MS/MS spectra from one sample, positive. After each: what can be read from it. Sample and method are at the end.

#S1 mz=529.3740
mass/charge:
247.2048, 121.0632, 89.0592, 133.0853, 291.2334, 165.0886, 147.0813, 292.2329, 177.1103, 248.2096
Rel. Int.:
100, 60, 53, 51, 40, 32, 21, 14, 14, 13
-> C29H53O8+; most likely C29H52O8 as [M+H]+. No structure assigned. Estimated probability 0.91. RT = 7.7 min.
Structure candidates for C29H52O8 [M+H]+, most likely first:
- 38% CCCCCCCCCc1ccc(OCCOCCOCCOCCOCCOCCOCCO)cc1
- 7% CCCCCCC(C)(C)c1ccc(OCCOCCOCCOCCOCCOCCOCCO)cc1
- 5% CCCCCCCCCc1ccccc1OCCOCCOCCOCCOCCOCCOCCO
- 50% something else

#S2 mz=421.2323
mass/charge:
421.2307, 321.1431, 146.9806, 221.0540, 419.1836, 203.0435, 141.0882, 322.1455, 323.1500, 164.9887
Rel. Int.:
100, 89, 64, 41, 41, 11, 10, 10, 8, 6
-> C18H39NaO7P+; most likely C18H39O7P as [M+Na]+. No structure assigned. Estimated probability 0.97. RT = 7.3 min.
Structure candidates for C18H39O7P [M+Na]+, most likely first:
- 17% Tri(butoxyethyl)phosphate, CCCCOCCOP(=O)(OCCOCCCC)OCCOCCCC
- 83% something else

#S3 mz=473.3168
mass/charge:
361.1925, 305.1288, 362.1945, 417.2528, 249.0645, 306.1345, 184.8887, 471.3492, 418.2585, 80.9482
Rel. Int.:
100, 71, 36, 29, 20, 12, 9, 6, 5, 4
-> C29H46O3P+; most likely C29H45O3P as [M+H]+. No structure assigned. Estimated probability 0.94. RT = 9.8 min.
Structure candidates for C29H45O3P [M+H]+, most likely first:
- 25% CC(C)(C)c1ccc(OP(C)(=O)Oc2ccc(C(C)(C)C)cc2C(C)(C)C)c(C(C)(C)C)c1
- 14% bis(2,4-ditert-butylphenyl) methyl phosphite, COP(Oc1ccc(C(C)(C)C)cc1C(C)(C)C)Oc1ccc(C(C)(C)C)cc1C(C)(C)C
- 11% Cc1cc(C(C)(C)C)c(OP(O)Oc2ccc(C(C)(C)C)cc2C(C)(C)C)c(C(C)(C)C)c1
- 50% something else

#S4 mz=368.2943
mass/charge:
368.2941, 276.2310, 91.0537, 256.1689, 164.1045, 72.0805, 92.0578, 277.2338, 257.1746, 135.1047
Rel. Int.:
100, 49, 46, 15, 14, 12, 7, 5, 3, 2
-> C25H38NO+; most likely C25H38NO as [M]+. No structure assigned. Estimated probability 0.90. RT = 6.8 min.
Structure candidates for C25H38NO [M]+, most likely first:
- 49% CC(C)(C)CC(C)(C)c1ccc(OCC[N+](C)(C)Cc2ccccc2)cc1
- 51% something else

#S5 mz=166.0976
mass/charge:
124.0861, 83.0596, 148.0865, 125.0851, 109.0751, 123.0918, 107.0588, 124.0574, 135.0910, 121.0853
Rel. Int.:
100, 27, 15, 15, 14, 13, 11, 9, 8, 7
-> C8H12N3O+; most likely C8H11N3O as [M+H]+. No structure assigned. Estimated probability 0.94. RT = 13.1 min

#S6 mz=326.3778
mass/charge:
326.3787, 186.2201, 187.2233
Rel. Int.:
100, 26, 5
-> [M]+ of C22H48N: Didecyl-dimethylammonium, CCCCCCCCCC[N+](C)(C)CCCCCCCCCC, or an isomer much like it. Estimated probability 0.96. RT = 8.0 min.
Structure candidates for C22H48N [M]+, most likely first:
- 96% Didecyl-dimethylammonium, CCCCCCCCCC[N+](C)(C)CCCCCCCCCC
- 4% something else

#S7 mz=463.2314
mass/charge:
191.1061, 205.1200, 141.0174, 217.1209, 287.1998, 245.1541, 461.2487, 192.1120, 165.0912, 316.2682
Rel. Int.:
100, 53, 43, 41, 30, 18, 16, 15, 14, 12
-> Composition C25H35O8+; not identified further. Estimated probability 0.98. RT = 6.0 min

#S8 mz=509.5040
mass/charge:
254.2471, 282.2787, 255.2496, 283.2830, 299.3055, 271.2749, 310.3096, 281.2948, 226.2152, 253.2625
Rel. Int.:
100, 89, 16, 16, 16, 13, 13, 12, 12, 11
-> C32H65N2O2+; most likely C32H64N2O2 as [M+H]+. No structure assigned. Estimated probability 0.94. RT = 11.2 min.
Structure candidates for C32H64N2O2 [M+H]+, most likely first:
- 50% N-[2-(tetradecanoylamino)ethyl]hexadecanamide, CCCCCCCCCCCCCCCC(=O)NCCNC(=O)CCCCCCCCCCCCC
- 50% something else

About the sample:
Species: Homo sapiens
Acquired on: maXis
Preparation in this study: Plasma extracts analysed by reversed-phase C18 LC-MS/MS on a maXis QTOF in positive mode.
Sample metadata: material: blood plasma; method: C18 reversed phase, positive mode, maXis QTOF
Study: ONR - Human-Plasma - QTOF
Tags: human, plasma
Accession: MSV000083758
